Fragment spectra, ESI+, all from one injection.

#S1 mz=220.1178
strong (>30%): 90.0545 [C3H8NO2+] 202.1069 [C9H16NO4+ (loss of H2O)] 184.0964 [C9H14NO3+ (loss of 2 H2O)]
medium (5-30%): 116.0338 [C4H6NO3+] 220.1165 [precursor] 124.0753 [C7H10NO+ (loss of C2H8O4)] 103.0749 [C5H11O2+] 142.0860 [C7H12NO2+ (loss of C2H6O3)] 85.0644 [C5H9O+] 160.0964 [C7H14NO3+ (loss of C2H4O2)] 166.0856 [C9H12NO2+ (loss of 3 H2O)]
weak (<5%): 72.0440 [C3H6NO+] 95.0488 [C6H7O+] 113.0594 [C6H9O2+] 174.1122 [C8H16NO3+ (loss of CH2O2)] 136.0617 100.0394 [C4H6NO2+] 87.0797 [C5H11O+] 69.0696 [C5H9+] 138.0543 156.1018 [C8H14NO2+ (loss of CH2O2 + H2O)] 192.1019
Call: pantothenic acid, C9H17NO5, [M+H]+, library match (level 2). SMILES N(CCC(=O)O)C(=O)C(O)C(C)(C)CO. Compound class: Organic oxygen compounds / Organooxygen compounds. RT 108 s.

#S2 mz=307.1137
strong (>30%): 174.0759 [C7H12NO4+] 160.0603 [C6H10NO4+] 132.0654 [C5H10NO3+] 146.0810 [C6H12NO3+]
medium (5-30%): 114.0547 [C5H8NO2+] 102.0547 [C4H8NO2+] 128.0704 [C6H10NO2+] 88.0390 [C3H6NO2+] 86.0598 [C4H8NO+] 97.0281 [C5H5O2+] 99.0438 [C5H7O2+] 85.0645 [C5H9O+]
weak (<5%): 81.0331 115.0386 101.0593 74.0598 129.0366 100.0753 75.0437 69.0332
Call: Ion C11H19N2O8+, likely [M+H]+ of C11H18N2O8; structure open. Likely class: Carboxylic acids and derivatives. RT 61 s.
Chance of each structure for C11H18N2O8 [M+H]+: CC(C(=O)O)N(CCN(CC(=O)O)CC(=O)O)CC(=O)O, p=0.14 | COC(=O)CN(CCN(CC(=O)O)CC(=O)O)CC(=O)O (in silico), p=0.04 | CC(CN(CC(=O)O)CC(=O)O)N(CC(=O)O)CC(=O)O, p=0.03 | not listed, p=0.79

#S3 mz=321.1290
strong (>30%): 188.0915 [C8H14NO4+] 160.0602 [C6H10NO4+] 132.0653 [C5H10NO3+] 128.0704 [C6H10NO2+] 102.0546 [C4H8NO2+]
medium (5-30%): 303.1348 114.0550 [C5H8NO2+] 100.0753 [C5H10NO+] 303.0973 289.1181 174.0761 [C7H12NO4+]
weak (<5%): 88.0390 [C3H6NO2+] 275.1031 86.0596 122.0708 74.0600 59.0494 146.0808 229.0985
Call: Ion C12H21N2O8+, likely [M+H]+ of C12H20N2O8; structure open. Likely class: Carboxylic acids and derivatives. RT 119 s.

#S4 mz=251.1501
strong (>30%): 251.1502 [precursor] 223.1553 [C11H19N4O+ (loss of CO)] 122.0713 [C6H8N3+]
medium (5-30%): 124.0869 [C6H10N3+] 123.0793 [C8H11O+] 81.0445 [C4H5N2+] 224.1587 102.0912 [C5H12NO+]
weak (<5%): 206.1290 [C11H16N3O+ (loss of CH3NO)] 140.0818 178.1339
Call: Ion C12H19N4O2+, likely [M+H]+ of C12H18N4O2; structure open. Likely class: Diazines. RT 69 s.
Chance of each structure for C12H18N4O2 [M+H]+: CC(=CCCO)N(C=O)Cc1cnc(C)nc1N, p=0.19 | CCC(=O)C(C)N(C=O)Cc1cnc(C)nc1N (in silico), p=0.09 | not listed, p=0.72

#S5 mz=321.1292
strong (>30%): 174.0759 [C7H12NO4+] 146.0811 [C6H12NO3+]
medium (5-30%): 102.0547 [C4H8NO2+] 128.0705 [C6H10NO2+] 114.0548 [C5H8NO2+] 88.0391 [C3H6NO2+] 86.0598 [C4H8NO+]
weak (<5%): 175.0794 160.0604 188.0916 132.0655 100.0755
Call: Ion C12H21N2O8+, likely [M+H]+ of C12H20N2O8; structure open. Likely class: Carboxylic acids and derivatives. RT 89 s.
Chance of each structure for C12H20N2O8 [M+H]+: COC(=O)CN(CCN(CC(=O)O)CC(=O)OC)CC(=O)O, p=0.15 | CC(C(=O)O)N(CCN(CC(=O)O)C(C)C(=O)O)CC(=O)O, p=0.07 | O=C(O)CCN(CCN(CCC(=O)O)CC(=O)O)CC(=O)O, p=0.04 | not listed, p=0.74

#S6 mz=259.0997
strong (>30%): 81.0332 [C5H5O+] 99.0437 [C5H7O2+] 197.0806 [C10H13O4+ (loss of C2H6S)]
weak (<5%): 53.0388 71.0488
Call: Precursor ion composition C12H19O4S+; no structure assigned. RT 119 s.

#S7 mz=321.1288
strong (>30%): 188.0912 [C8H14NO4+] 160.0601 [C6H10NO4+] 132.0652 [C5H10NO3+] 128.0702 [C6H10NO2+] 102.0545 [C4H8NO2+]
medium (5-30%): 114.0545 [C5H8NO2+] 100.0753 [C5H10NO+]
weak (<5%): 88.0389 86.0597 74.0596 174.0766 59.0495 303.1332 303.0963
Call: Ion C12H21N2O8+, likely [M+H]+ of C12H20N2O8; structure open. Likely class: Carboxylic acids and derivatives. RT 109 s.

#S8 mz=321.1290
strong (>30%): 174.0757 [C7H12NO4+] 146.0809 [C6H12NO3+]
medium (5-30%): 128.0703 [C6H10NO2+] 102.0546 [C4H8NO2+] 114.0546 [C5H8NO2+] 188.0914 [C8H14NO4+] 88.0389 [C3H6NO2+] 160.0600 [C6H10NO4+] 86.0596 [C4H8NO+] 132.0652 [C5H10NO3+]
weak (<5%): 100.0752
Call: Ion C12H21N2O8+, likely [M+H]+ of C12H20N2O8; structure open. Likely class: Carboxylic acids and derivatives. RT 78 s.
Chance of each structure for C12H20N2O8 [M+H]+: COC(=O)CN(CCN(CC(=O)O)CC(=O)OC)CC(=O)O, p=0.15 | CC(C(=O)O)N(CCN(CC(=O)O)C(C)C(=O)O)CC(=O)O, p=0.07 | O=C(O)CCN(CCN(CCC(=O)O)CC(=O)O)CC(=O)O, p=0.04 | not listed, p=0.74

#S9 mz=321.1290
strong (>30%): 174.0757 [C7H12NO4+] 146.0809 [C6H12NO3+]
medium (5-30%): 128.0703 [C6H10NO2+] 102.0545 [C4H8NO2+] 114.0546 [C5H8NO2+] 188.0912 [C8H14NO4+] 88.0389 [C3H6NO2+] 160.0601 [C6H10NO4+] 86.0597 [C4H8NO+] 132.0652 [C5H10NO3+]
weak (<5%): 100.0753
Call: Ion C12H21N2O8+, likely [M+H]+ of C12H20N2O8; structure open. Likely class: Carboxylic acids and derivatives. RT 79 s.
Chance of each structure for C12H20N2O8 [M+H]+: COC(=O)CN(CCN(CC(=O)O)CC(=O)OC)CC(=O)O, p=0.15 | CC(C(=O)O)N(CCN(CC(=O)O)C(C)C(=O)O)CC(=O)O, p=0.07 | O=C(O)CCN(CCN(CCC(=O)O)CC(=O)O)CC(=O)O, p=0.04 | not listed, p=0.74

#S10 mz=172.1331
strong (>30%): 172.1328 [precursor] 90.0546 [C3H8NO2+ (loss of C6H10)]
medium (5-30%): 83.0852 [C6H11+ (loss of C3H7NO2)] 112.1117 [C7H14N+ (loss of C2H4O2)]
weak (<5%): 113.0594 [C6H9O2+ (loss of C3H9N)] 96.0440 154.0859 72.0440 55.0539 98.0600 85.0644 112.0388
Call: Ion C9H18NO2+, likely [M+H]+ of C9H17NO2; structure open. Likely class: Carboxylic acids and derivatives. RT 80 s.
Chance of each structure for C9H17NO2 [M+H]+: 3-(cyclohexylamino)propanoic acid, O=C(O)CCNC1CCCCC1, p=0.41 | not listed, p=0.59

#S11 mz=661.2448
strong (>30%): 230.0807 [C13H12NO3+] 247.1074 [C13H15N2O3+] 229.0965 [C13H13N2O2+] 332.1120 [C17H18NO6+] 258.1119 [C15H16NO3+] 202.0859 [C12H12NO2+]
medium (5-30%): 144.0806 [C10H10N+] 188.0702 [C11H10NO2+] 350.1232 [C17H20NO7+] 156.0806 [C11H10N+] 367.1491 [C17H23N2O7+] 254.0807 [C15H12NO3+] 314.1013 [C17H16NO5+] 276.1223 [C15H18NO4+] 331.1275 [C17H19N2O5+] 85.0281 [C4H5O2+] 294.1326 [C15H20NO5+] 296.0920 [C17H14NO4+] 284.0915 [C16H14NO4+] 349.1392 [C17H21N2O6+] 184.0754 [C12H10NO+] 271.1072 [C15H15N2O3+]
Call: Ion C28H41N2O16+, likely [M+H]+ of C28H40N2O16; structure open. RT 80 s.

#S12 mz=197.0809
strong (>30%): 81.0331 [C5H5O+] 99.0437 [C5H7O2+ (loss of C5H6O2)]
medium (5-30%): 197.0814 [precursor] 138.0659 179.1065
weak (<5%): 53.0392 [C4H5+] 71.0489 135.1163 107.0852
Call: Ion formula C10H13O4+; adduct and structure open. RT 115 s.

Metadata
Species: Ostreopsis
Mass spectrometer: LTQ Orbitrap Elite
Extract: PPL solid phase extraction at pH 2
Material: culture supernatant
Dataset: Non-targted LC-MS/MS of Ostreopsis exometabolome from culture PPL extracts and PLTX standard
